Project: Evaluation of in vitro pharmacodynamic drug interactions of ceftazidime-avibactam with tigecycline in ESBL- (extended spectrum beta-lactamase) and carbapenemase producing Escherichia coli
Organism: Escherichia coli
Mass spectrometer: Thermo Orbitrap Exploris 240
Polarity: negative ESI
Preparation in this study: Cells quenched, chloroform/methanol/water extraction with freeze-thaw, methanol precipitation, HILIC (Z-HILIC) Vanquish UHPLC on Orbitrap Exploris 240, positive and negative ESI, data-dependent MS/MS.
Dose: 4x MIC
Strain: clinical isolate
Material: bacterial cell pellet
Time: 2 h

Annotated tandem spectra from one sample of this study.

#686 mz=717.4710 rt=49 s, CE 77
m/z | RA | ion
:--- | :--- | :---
78.9591 | 194 | O3P-
152.9961 | 84 | C3H6O5P-
171.0068 | 24 | 
225.1863 | 14 | 
227.0333 | 10 | 
251.2020 | 31 | 
253.2175 | 999 | C16H29O2-
255.2326 | 14 | 
279.2329 | 13 | 
281.2499 | 16 | 
463.2487 | 11 | 
481.2582 | 20 | 
717.4717 | 26 | C38H70O10P- precursor
Annotation: Fragments are those of a phosphatidylglycerol (or its isomer BMP). Mass fits PG 16:1_16:1, C38H71O10P, as [M-H]-.

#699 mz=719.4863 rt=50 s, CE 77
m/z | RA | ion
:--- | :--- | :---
78.9591 | 164 | O3P-
152.9960 | 103 | C3H6O5P-
171.0066 | 31 | 
227.0329 | 14 | 
227.2020 | 16 | 
253.2175 | 999 | C16H29O2-
253.2440 | 17 | 
253.2710 | 13 | 
255.2330 | 366 | C16H31O2-
281.2489 | 35 | 
391.2253 | 15 | 
465.2631 | 15 | 
483.2735 | 27 | 
719.4868 | 53 | C38H72O10P- precursor
Annotation: Lipid: PG 16:0_16:1 (C38H73O10P, [M-H]-).

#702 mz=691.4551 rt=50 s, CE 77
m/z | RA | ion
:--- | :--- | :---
78.9591 | 263 | O3P-
152.9960 | 123 | C3H6O5P-
171.0068 | 33 | 
199.1706 | 28 | 
225.1864 | 86 | C14H25O2-
227.0331 | 13 | 
227.2018 | 443 | C14H27O2-
253.2174 | 999 | C16H29O2-
255.2331 | 39 | 
281.2490 | 36 | 
363.1967 | 11 | 
455.2392 | 23 | 
691.4541 | 43 | C36H68O10P- precursor
Annotation: Lipid: PG 14:0_16:1 (C36H69O10P, [M-H]-).

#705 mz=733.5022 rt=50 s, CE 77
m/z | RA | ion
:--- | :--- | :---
78.9591 | 268 | O3P-
152.9960 | 125 | C3H6O5P-
171.0065 | 39 | 
227.0331 | 16 | 
241.2175 | 41 | C15H29O2-
253.2175 | 139 | C16H29O2-
255.2331 | 404 | C16H31O2-
267.2331 | 999 | C17H31O2-
267.2602 | 20 | 
269.2486 | 36 | 
281.2487 | 92 | C18H33O2-
391.2259 | 15 | 
483.2733 | 25 | 
733.5012 | 62 | C39H74O10P- precursor
Annotation: Level 3: PG 16:0_17:1 | C39H75O10P | [M-H]-.

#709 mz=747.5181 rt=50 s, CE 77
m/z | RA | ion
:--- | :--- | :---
78.9591 | 183 | O3P-
152.9960 | 101 | C3H6O5P-
171.0066 | 33 | 
227.0331 | 12 | 
253.2175 | 72 | C16H29O2-
254.2209 | 37 | 
255.2330 | 363 | C16H31O2-
281.2487 | 999 | C18H33O2-
282.2519 | 21 | 
283.2610 | 16 | 
391.2258 | 14 | 
465.2632 | 16 | 
483.2735 | 27 | 
747.5182 | 67 | C40H76O10P- precursor
Annotation: [M-H]- of PG 16:0_18:1, C40H77O10P (rule-based lipid annotation).

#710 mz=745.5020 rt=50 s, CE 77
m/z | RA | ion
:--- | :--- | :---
78.9591 | 190 | O3P-
152.9960 | 108 | C3H6O5P-
171.0065 | 36 | 
227.0331 | 14 | 
253.2175 | 999 | C16H29O2-
255.2333 | 17 | 
279.2331 | 42 | C18H31O2-
281.2487 | 491 | C18H33O2-
417.2425 | 14 | 
491.2790 | 17 | 
509.2892 | 28 | 
745.5026 | 57 | C40H74O10P- precursor
Annotation: Fragments are those of a phosphatidylglycerol (or its isomer BMP). Mass fits PG 16:1_18:1, C40H75O10P, as [M-H]-. Chain lengths come from the fragments; sn-positions and double-bond positions are open.

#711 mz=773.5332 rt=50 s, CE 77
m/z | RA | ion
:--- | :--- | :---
152.9960 | 73 | C3H6O5P-
171.0066 | 23 | 
281.2487 | 999 | C18H33O2-
281.3123 | 11 | 
417.2412 | 11 | 
491.2791 | 16 | 
509.2889 | 23 | 
773.5335 | 39 | C42H78O10P- precursor
Annotation: Fragments are those of a phosphatidylglycerol (or its isomer BMP). Mass fits PG 18:1_18:1, C42H79O10P, as [M-H]-.

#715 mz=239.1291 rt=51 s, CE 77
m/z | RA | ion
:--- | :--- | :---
59.9675 | 109 | 
74.9908 | 243 | 
91.0222 | 55 | 
101.0612 | 54 | C5H9O2-
109.0661 | 66 | C7H9O-
111.0820 | 65 | C7H11O-
138.0687 | 65 | 
139.0410 | 90 | C7H7O3-
154.0636 | 415 | C8H10O3-•
167.1446 | 184 | C11H19O- (C2O3 lost)
179.1084 | 92 | C11H15O2- (C2H4O2 lost)
195.1393 | 999 | C12H19O2- (CO2 lost)
195.1747 | 47 | 
223.0287 | 814 | 
Annotation: Likely formula C13H20O4 ([M-H]-, ion C13H19O4-). Confidence 0.99.
Candidates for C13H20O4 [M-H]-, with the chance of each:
- CC(C)CC(=O)C1=C(O)C(CC(C)C)OC1=O 0.20
- not listed 0.80

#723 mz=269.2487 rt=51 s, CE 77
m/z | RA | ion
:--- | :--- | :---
57.0346 | 23 | C3H5O-
59.0139 | 136 | C2H3O2-
62.9642 | 24 | 
71.0504 | 22 | C4H7O-
72.9931 | 17 | 
79.9577 | 14 | 
129.0561 | 30 | 
139.0775 | 13 | 
181.1601 | 13 | C12H21O- (C5H12O lost)
197.1907 | 20 | C13H25O- (C4H8O lost)
223.2082 | 12 | 
225.2212 | 50 | 
251.2036 | 17 | 
269.2494 | 999 | C17H33O2- precursor
Annotation: Composition C17H33O2-; not identified further. Class: Fatty Acyls. Possibly formed in the source. Confidence 1.00.

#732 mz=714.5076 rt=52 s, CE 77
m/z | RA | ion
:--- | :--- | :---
78.9591 | 167 | O3P-
140.0120 | 50 | C2H7NO4P-
196.0383 | 31 | 
253.2175 | 999 | C16H29O2-
279.2327 | 20 | 
281.2487 | 460 | C18H33O2-
478.2941 | 18 | 
Annotation: Fragments are those of a phosphatidylethanolamine. Mass fits PE 16:1_18:1, C39H74NO8P, as [M-H]-.

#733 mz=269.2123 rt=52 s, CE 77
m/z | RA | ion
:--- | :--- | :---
57.0348 | 55 | C3H5O-
58.0713 | 34 | 
59.0140 | 408 | C2H3O2-
62.9642 | 80 | 
72.9932 | 322 | C2HO3-
83.0503 | 40 | C5H7O-
129.0558 | 90 | C6H9O3-
181.1615 | 48 | 
182.1750 | 35 | 
195.1395 | 68 | C12H19O2- (C4H10O lost)
225.2227 | 88 | C15H29O- (CO2 lost)
251.2025 | 58 | C16H27O2- (H2O lost)
269.2126 | 999 | C16H29O3- precursor
Annotation: Composition C16H29O3-; not identified further. Possibly formed in the source. Confidence 0.97.

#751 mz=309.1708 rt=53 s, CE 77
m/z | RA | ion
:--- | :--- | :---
79.9583 | 47 | 
95.0141 | 83 | C5H3O2-
96.9605 | 142 | 
99.0089 | 999 | C4H3O3-
137.0605 | 57 | C8H9O2-
152.0842 | 328 | C9H12O2-•
167.1081 | 85 | C10H15O2-
190.1000 | 64 | 
203.0821 | 208 | 
208.1107 | 128 | C12H16O3-•
209.1546 | 660 | C13H21O2-
247.1717 | 53 | 
265.1822 | 58 | 
309.1741 | 189 | C17H25O5- precursor
Annotation: Composition C17H25O5-; not identified further. Confidence 1.00.
